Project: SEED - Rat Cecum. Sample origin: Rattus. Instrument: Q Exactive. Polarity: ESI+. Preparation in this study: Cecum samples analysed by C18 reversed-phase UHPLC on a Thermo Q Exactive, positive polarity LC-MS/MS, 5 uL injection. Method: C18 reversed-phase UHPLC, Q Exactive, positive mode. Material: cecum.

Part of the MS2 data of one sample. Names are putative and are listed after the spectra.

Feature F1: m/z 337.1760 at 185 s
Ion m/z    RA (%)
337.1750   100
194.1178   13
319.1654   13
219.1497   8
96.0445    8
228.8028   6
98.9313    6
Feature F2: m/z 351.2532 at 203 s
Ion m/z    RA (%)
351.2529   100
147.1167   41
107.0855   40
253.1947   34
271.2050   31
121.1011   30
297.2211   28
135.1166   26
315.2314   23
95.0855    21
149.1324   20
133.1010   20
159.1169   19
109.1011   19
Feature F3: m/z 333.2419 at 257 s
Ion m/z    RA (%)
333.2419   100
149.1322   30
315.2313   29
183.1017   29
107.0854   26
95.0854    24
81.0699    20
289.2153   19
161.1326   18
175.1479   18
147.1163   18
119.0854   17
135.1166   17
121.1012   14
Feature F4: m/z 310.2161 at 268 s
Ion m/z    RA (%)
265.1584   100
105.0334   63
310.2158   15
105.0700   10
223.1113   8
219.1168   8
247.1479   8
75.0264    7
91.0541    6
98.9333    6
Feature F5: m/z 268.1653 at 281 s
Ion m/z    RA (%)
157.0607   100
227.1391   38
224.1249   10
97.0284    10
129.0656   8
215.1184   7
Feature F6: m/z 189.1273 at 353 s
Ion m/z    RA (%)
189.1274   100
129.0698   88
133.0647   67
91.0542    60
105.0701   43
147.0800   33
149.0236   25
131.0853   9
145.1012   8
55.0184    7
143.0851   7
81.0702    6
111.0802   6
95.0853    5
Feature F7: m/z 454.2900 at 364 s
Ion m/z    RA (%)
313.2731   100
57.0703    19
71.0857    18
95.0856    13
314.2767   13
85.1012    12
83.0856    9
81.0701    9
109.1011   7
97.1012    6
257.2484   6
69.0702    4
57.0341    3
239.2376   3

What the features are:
F1 (337.1760): Best formula C17H24N2O5 as [M+H]+; not identified further.
Fragment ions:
  m/z 96.0445 C5H6NO+
  m/z 194.1178 C11H16NO2+ loss of C6H9NO3
  m/z 219.1497 C13H19N2O+ loss of C4H6O4
  m/z 319.1654 C17H23N2O4+ loss of H2O
  m/z 337.1750 precursor
F2 (351.2532): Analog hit: a known compound | CC1CCC2(CO)C(C(=O)O)=CCCC2C1(C)CCC(CO)CCO | [M+H-H2O]+ | delta +14.0157 | +CH2. Ion formula C21H35O4+. Treat the relationship as a lead only.
Fragment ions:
  m/z 95.0855 C7H11+
  m/z 107.0855 C8H11+
  m/z 109.1011 C8H13+
  m/z 121.1011 C9H13+
  m/z 133.1010 C10H13+
  m/z 135.1166 C10H15+
  m/z 147.1167 C11H15+
  m/z 149.1324 C11H17+
  m/z 159.1169 C12H15+ loss of C9H20O4
  m/z 297.2211 C21H29O+ loss of 3 H2O
  m/z 315.2314 C21H31O2+ loss of 2 H2O
  m/z 351.2529 precursor
F3 (333.2419): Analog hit: ChenoDeoxyCholic acid | CC(CCC(=O)O)C1CCC2C3C(O)CC4CC(O)CCC4(C)C3CCC12C | [M+H-H2O]+ | delta -42.0470 | -C3H6. Ion formula C21H33O3+. The formula is firmer than the structure.
Fragment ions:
  m/z 81.0699 C6H9+
  m/z 95.0854 C7H11+
  m/z 107.0854 C8H11+
  m/z 119.0854 C9H11+
  m/z 121.1012 C9H13+
  m/z 135.1166 C10H15+ loss of C11H18O3
  m/z 147.1163 C11H15+ loss of C10H18O3
  m/z 149.1322 C11H17+ loss of C10H16O3
  m/z 161.1326 C12H17+ loss of C9H16O3
  m/z 175.1479 C13H19+ loss of C8H14O3
  m/z 315.2313 C21H31O2+ loss of H2O
  m/z 333.2419 precursor
F4 (310.2161): Composition C21H28NO+; not identified further. Estimated probability 1.00.
Fragment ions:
  m/z 91.0541 C7H7+
  m/z 105.0334 C7H5O+
  m/z 105.0700 C8H9+
  m/z 223.1113 C16H15O+ loss of C5H13N
  m/z 247.1479 C19H19+ loss of C2H9NO
  m/z 265.1584 C19H21O+ loss of C2H7N
  m/z 310.2158 precursor
F5 (268.1653): Composition C13H22N3O3+; not identified further. Another ion of the same compound would help confirm this. Estimated probability 0.97.
Fragment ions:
  m/z 97.0284 C5H5O2+ loss of C8H17N3O
  m/z 129.0656 C5H9N2O2+ loss of C8H13NO
  m/z 157.0607 C6H9N2O3+ loss of C7H13N
  m/z 215.1184 C13H15N2O+ loss of 2 H2O + NH3
  m/z 227.1391 C11H19N2O3+ loss of C2H3N
F6 (189.1273): Composition C13H17O+; not identified further. Estimated probability 1.00.
Fragment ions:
  m/z 55.0184 C3H3O+ loss of C10H14
  m/z 81.0702 C6H9+ loss of C7H8O
  m/z 91.0542 C7H7+ loss of C6H10O
  m/z 95.0853 C7H11+ loss of C6H6O
  m/z 105.0701 C8H9+ loss of C5H8O
  m/z 111.0802 C7H11O+ loss of C6H6
  m/z 129.0698 C10H9+ loss of C3H8O
  m/z 131.0853 C10H11+ loss of C3H6O
  m/z 133.0647 C9H9O+ loss of C4H8
  m/z 143.0851 C11H11+ loss of C2H6O
  m/z 145.1012 C11H13+ loss of C2H4O
  m/z 147.0800 C10H11O+ loss of C3H6
  m/z 189.1274 precursor
F7 (454.2900): Composition C21H45NO7P+; not identified further. Estimated probability 1.00.
Fragment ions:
  m/z 57.0703 C4H9+
  m/z 71.0857 C5H11+
  m/z 81.0701 C6H9+
  m/z 83.0856 C6H11+
  m/z 85.1012 C6H13+
  m/z 95.0856 C7H11+
  m/z 97.1012 C7H13+
  m/z 109.1011 C8H13+
  m/z 313.2731 C19H37O3+ loss of C2H8NO4P
